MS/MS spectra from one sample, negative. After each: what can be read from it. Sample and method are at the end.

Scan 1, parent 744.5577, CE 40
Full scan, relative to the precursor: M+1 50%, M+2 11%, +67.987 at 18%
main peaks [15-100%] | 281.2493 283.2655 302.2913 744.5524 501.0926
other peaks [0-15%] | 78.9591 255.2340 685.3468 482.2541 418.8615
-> Ion C41H79NO8P-, likely [M-H]- of C41H80NO8P; structure open. Retention 15.1 min.
Peak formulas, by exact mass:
- m/z 744.5524 precursor
- m/z 283.2655 C18H35O2-
- m/z 281.2493 C18H33O2-
- m/z 255.2340 C16H31O2-
- m/z 78.9591 O3P-

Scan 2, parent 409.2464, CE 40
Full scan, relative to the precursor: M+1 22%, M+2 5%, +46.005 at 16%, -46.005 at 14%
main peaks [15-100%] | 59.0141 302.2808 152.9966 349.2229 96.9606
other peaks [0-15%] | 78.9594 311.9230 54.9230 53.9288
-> No confident match or formula. Retention 15.2 min.

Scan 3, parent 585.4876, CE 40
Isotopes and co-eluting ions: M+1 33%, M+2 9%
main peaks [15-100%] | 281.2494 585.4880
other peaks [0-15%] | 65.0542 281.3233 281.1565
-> Composition C36H66NaO4-; not identified further. This ion alone may not settle the call. Retention 15.0 min.
Peak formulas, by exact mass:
- m/z 585.4880 precursor
- m/z 281.2494 C18H33O2-

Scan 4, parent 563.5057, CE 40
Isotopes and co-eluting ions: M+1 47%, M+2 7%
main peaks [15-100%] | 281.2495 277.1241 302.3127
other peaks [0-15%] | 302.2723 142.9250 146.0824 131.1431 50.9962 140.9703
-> Composition C36H67O4-; not identified further. Retention 15.0 min.
Peak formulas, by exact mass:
- m/z 281.2495 C18H33O2-

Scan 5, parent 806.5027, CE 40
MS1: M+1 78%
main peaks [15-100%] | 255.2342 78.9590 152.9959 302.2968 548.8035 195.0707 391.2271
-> Lipid PS 38:6 (C44H74NO10P, [M-H]-); chains and positions are not fixed. Retention 15.7 min.
Peak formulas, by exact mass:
- m/z 391.2271 C19H36O6P-
- m/z 255.2342 C16H31O2-
- m/z 152.9959 C3H6O5P-
- m/z 78.9590 O3P-

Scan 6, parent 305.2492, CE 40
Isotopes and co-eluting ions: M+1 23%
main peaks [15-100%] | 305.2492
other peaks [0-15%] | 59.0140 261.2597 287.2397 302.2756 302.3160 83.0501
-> Composition C20H33O2-; not identified further. Possibly formed in the source. Retention 14.9 min.
Peak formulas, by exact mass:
- m/z 305.2492 precursor
- m/z 287.2397 C20H31O-
- m/z 261.2597 C19H33-
- m/z 83.0501 C5H7O-
- m/z 59.0140 C2H3O2-

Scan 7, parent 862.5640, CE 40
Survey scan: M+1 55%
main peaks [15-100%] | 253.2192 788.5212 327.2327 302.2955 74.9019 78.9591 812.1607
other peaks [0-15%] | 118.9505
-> Head-group and chain ions give phosphatidylcholine: PC 16:1_22:6, C46H78NO8P, [M+CH3COO]-. Retention 15.7 min.
Peak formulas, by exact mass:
- m/z 327.2327 C15H36O5P-
- m/z 78.9591 O3P-

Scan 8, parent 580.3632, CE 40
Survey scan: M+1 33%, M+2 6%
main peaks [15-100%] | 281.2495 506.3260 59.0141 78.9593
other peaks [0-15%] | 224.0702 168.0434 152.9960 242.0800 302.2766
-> Composition C28H55NO9P-; not identified further. Retention 14.9 min.
Peak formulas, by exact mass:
- m/z 506.3260 C25H49NO7P-
- m/z 281.2495 C18H33O2-
- m/z 224.0702 C7H15NO5P-
- m/z 78.9593 O3P-
- m/z 59.0141 C2H3O2-

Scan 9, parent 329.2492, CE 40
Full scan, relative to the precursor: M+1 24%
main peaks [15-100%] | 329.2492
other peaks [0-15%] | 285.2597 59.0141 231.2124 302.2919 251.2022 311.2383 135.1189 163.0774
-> Composition C22H33O2-; not identified further. Class: Fatty Acyls. Possibly formed in the source. Retention 14.8 min.
Peak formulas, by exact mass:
- m/z 329.2492 precursor
- m/z 311.2383 C22H31O-
- m/z 285.2597 C21H33-
- m/z 251.2022 C16H27O2-
- m/z 231.2124 C17H27-
- m/z 163.0774 C10H11O2-
- m/z 135.1189 C10H15-
- m/z 59.0141 C2H3O2-

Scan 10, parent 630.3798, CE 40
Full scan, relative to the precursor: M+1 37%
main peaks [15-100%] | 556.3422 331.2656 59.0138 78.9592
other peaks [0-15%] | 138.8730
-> Level 4: C32H57NO9P-. Retention 14.9 min.
Peak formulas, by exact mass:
- m/z 556.3422 C29H51NO7P-
- m/z 331.2656 C22H35O2-
- m/z 78.9592 O3P-
- m/z 59.0138 C2H3O2-

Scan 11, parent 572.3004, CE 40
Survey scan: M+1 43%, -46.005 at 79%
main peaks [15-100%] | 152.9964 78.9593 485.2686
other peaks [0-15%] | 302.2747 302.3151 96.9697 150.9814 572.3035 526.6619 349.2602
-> Composition C28H47NO9P-; not identified further. Class: Glycerophospholipids. Retention 14.7 min.
Peak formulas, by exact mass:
- m/z 572.3035 precursor
- m/z 485.2686 C25H42O7P-
- m/z 349.2602 C18H37O6-
- m/z 152.9964 C3H6O5P-
- m/z 150.9814 C3H4O5P-
- m/z 96.9697 H2O4P-
- m/z 78.9593 O3P-

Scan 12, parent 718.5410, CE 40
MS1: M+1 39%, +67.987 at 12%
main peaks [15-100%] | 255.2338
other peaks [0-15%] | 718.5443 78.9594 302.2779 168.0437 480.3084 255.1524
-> Composition C39H77NO8P-; not identified further. Retention 16.0 min.
Peak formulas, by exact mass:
- m/z 718.5443 precursor
- m/z 255.2338 C16H31O2-
- m/z 78.9594 O3P-

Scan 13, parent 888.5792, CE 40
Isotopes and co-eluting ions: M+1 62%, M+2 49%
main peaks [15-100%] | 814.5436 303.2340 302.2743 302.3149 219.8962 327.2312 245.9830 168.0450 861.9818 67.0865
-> Head-group and chain ions give phosphatidylcholine: PC 20:4_20:4, C48H80NO8P, [M+CH3COO]-. Double-bond positions are not determined. Retention 15.9 min.
Peak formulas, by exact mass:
- m/z 814.5436 C47H77NO8P-
- m/z 327.2312 C15H36O5P-
- m/z 303.2340 C20H31O2-

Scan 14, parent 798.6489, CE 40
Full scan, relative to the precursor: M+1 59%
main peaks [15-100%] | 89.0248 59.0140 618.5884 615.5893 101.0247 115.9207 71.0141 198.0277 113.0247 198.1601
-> Lipid HexCer 40:1;O3 (C46H89NO9, [M-H]-); chains and positions are not fixed. Retention 15.8 min.
Peak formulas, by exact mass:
- m/z 615.5893 C45H75-
- m/z 113.0247 C5H5O3-
- m/z 101.0247 C4H5O3-
- m/z 89.0248 C3H5O3-
- m/z 71.0141 C3H3O2-
- m/z 59.0140 C2H3O2-

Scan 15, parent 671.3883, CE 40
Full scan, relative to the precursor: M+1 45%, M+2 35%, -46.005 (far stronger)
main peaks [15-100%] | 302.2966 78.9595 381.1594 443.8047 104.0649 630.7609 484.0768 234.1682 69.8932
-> Unassigned. Retention 15.8 min.

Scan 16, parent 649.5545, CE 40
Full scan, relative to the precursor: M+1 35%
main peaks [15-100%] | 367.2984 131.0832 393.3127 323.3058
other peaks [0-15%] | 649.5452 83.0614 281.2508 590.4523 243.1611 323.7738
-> Ion C39H73N2O5-, likely [M-H]- of C39H74N2O5; structure open. Retention 16.5 min.
Peak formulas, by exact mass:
- m/z 393.3127 C23H41N2O3-
- m/z 367.2984 C21H39N2O3-
- m/z 243.1611 C13H23O4-
- m/z 131.0832 C5H11N2O2-
- m/z 83.0614 C4H7N2-
Structure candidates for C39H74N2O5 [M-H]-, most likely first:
- CCCCCCCCC=CCCCCCCCC(=O)OC(CCCCCCCC)CCCCCCC(=O)NC(CCCN)C(=O)O (0.30)
- CCCCCCCCC=CCCCCCCCC(=O)OC(CCCCCCCCCCCCC)CC(=O)NC(CCCN)C(=O)O (in silico) (0.06)
- none of these (0.64)

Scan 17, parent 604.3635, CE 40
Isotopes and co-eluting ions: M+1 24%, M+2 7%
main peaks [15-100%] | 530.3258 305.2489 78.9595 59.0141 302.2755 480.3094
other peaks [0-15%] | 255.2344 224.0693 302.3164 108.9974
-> Composition C30H55NO9P-; not identified further. Class: Glycerophospholipids. Retention 14.8 min.
Peak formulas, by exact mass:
- m/z 530.3258 C27H49NO7P-
- m/z 480.3094 C23H47NO7P-
- m/z 305.2489 C20H33O2-
- m/z 255.2344 C16H31O2-
- m/z 224.0693 C7H15NO5P-
- m/z 78.9595 O3P-
- m/z 59.0141 C2H3O2-

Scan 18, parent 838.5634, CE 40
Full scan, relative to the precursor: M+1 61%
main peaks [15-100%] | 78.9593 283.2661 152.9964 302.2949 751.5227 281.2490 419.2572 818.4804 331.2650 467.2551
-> Ion C46H81NO10P-, likely [M-H]- of C46H82NO10P; structure open. Class: Glycerophospholipids. Retention 16.4 min.
Peak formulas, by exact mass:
- m/z 419.2572 C21H40O6P-
- m/z 331.2650 C22H35O2-
- m/z 283.2661 C18H35O2-
- m/z 281.2490 C18H33O2-
- m/z 152.9964 C3H6O5P-
- m/z 78.9593 O3P-

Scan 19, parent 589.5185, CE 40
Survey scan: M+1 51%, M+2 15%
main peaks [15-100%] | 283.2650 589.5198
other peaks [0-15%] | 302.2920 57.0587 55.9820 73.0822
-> Composition C36H70NaO4-; not identified further. This ion alone may not settle the call. Retention 15.4 min.
Peak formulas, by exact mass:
- m/z 589.5198 precursor
- m/z 283.2650 C18H35O2-

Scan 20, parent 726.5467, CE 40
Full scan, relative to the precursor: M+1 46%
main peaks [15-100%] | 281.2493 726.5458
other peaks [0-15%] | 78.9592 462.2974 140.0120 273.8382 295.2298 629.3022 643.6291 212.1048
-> Lipid PE O-36:3 (C41H78NO7P, [M-H]-); chains and positions are not fixed. Retention 16.7 min.
Peak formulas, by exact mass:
- m/z 726.5458 precursor
- m/z 281.2493 C18H33O2-
- m/z 78.9592 O3P-

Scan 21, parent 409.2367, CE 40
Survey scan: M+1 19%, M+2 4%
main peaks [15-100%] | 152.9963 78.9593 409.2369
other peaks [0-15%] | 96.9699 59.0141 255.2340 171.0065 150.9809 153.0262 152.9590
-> Composition C19H38O7P-; not identified further. Retention 14.8 min.
Peak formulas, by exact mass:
- m/z 409.2369 precursor
- m/z 152.9963 C3H6O5P-
- m/z 96.9699 H2O4P-
- m/z 78.9593 O3P-

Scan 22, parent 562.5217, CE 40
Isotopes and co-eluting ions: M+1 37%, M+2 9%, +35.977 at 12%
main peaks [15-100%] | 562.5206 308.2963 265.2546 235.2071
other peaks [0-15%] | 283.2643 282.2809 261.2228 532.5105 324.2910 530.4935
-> Composition C36H68NO3-; not identified further. Retention 16.4 min.
Peak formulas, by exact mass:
- m/z 562.5206 precursor
- m/z 532.5105 C35H66NO2-
- m/z 324.2910 C20H38NO2-
- m/z 308.2963 C20H38NO-
- m/z 283.2643 C18H35O2-
- m/z 282.2809 C18H36NO-
- m/z 265.2546 C18H33O-
- m/z 261.2228 C18H29O-
- m/z 235.2071 C16H27O-

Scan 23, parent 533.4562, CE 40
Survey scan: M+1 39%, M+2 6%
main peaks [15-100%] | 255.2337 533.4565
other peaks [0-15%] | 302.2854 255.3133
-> Composition C32H62NaO4-; not identified further. This ion alone may not settle the call. Retention 14.9 min.
Peak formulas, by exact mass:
- m/z 533.4565 precursor
- m/z 255.2337 C16H31O2-

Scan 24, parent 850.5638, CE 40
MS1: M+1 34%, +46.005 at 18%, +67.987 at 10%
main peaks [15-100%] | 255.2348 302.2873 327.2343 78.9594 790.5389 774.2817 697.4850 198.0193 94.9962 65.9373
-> Head-group and chain ions give phosphatidylcholine: PC 16:0_22:6, C46H80NO8P, [M+HCOO]-. Retention 16.5 min.
Peak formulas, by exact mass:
- m/z 790.5389 C45H77NO8P-
- m/z 327.2343 C22H31O2-
- m/z 302.2873 C21H36N-
- m/z 78.9594 O3P-

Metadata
Organism: Mus musculus
Acquired on: Thermo Q Exactive HF hybrid Orbitrap
This injection: material: anterior cingulate cortex; genotype: Shank3b knockout; treatment: KO; chromatography: Reversed phase; Thermo Hypersil GOLD aQ (100 x 2.1mm,1.9um); sample source: Anterior Cingulate Cortex
Study: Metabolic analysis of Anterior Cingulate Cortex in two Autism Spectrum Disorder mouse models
